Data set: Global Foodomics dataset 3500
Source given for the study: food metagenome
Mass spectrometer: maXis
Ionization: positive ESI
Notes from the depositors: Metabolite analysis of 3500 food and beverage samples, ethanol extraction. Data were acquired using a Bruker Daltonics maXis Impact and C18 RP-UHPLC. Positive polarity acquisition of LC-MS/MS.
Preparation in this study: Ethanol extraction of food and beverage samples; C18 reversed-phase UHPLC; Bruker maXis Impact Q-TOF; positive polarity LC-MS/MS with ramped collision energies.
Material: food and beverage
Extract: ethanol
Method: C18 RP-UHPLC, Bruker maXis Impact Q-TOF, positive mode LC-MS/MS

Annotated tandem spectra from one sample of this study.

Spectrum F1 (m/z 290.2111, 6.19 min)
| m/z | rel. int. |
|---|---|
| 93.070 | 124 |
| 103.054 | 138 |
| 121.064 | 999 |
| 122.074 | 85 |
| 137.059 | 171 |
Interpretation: Composition C18H28NO2+; not identified further. Estimated probability 0.98.
Annotated peaks: 93.070 C7H9+; 103.054 C8H7+; 121.064 C8H9O+; 137.059 C8H9O2+

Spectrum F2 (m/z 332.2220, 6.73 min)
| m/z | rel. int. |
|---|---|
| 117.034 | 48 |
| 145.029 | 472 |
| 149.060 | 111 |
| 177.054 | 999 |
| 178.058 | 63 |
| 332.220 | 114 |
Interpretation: Composition C20H30NO3+; not identified further. Estimated probability 0.96.
Annotated peaks: 117.034 C8H5O+; 145.029 C9H5O2+; 149.060 C9H9O2+; 177.054 C10H9O3+; 332.220 C20H30NO3+ precursor

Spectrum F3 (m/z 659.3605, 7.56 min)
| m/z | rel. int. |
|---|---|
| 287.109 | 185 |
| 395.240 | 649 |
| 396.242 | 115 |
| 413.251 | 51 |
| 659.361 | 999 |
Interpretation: No annotation.

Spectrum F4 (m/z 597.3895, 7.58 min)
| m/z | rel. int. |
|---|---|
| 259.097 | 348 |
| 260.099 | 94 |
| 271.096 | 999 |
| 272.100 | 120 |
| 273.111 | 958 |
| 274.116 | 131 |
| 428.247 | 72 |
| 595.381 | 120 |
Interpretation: C35H53N2O6+; most likely C35H52N2O6 as [M+H]+. No structure assigned. Estimated probability 0.94.
Annotated peaks: 259.097 C15H15O4+; 271.096 C16H15O4+; 273.111 C16H17O4+
Chance of each structure for C35H52N2O6 [M+H]+: COc1cc(CNC(=O)CCCCC=CC(C)C)cc(-c2cc(CNC(=O)CCCCCC(C)C)cc(OC)c2O)c1O (in silico), p=0.23; other, p=0.77

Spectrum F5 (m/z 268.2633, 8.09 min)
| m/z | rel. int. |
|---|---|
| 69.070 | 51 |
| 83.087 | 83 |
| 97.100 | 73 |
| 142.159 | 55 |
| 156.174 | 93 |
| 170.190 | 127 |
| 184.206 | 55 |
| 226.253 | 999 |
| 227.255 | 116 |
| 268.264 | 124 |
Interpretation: Composition C17H34NO+; not identified further. Estimated probability 0.98.
Annotated peaks: 69.070 C5H9+; 97.100 C7H13+; 142.159 C9H20N+; 156.174 C10H22N+; 170.190 C11H24N+ (loss of C6H10O); 184.206 C12H26N+ (loss of C5H8O); 226.253 C15H32N+ (loss of C2H2O); 268.264 C17H34NO+ precursor
Chance of each structure for C17H33NO [M+H]+: CCCCC=CCCCCCCCCCNC(C)=O (in silico), p=0.10; other, p=0.90
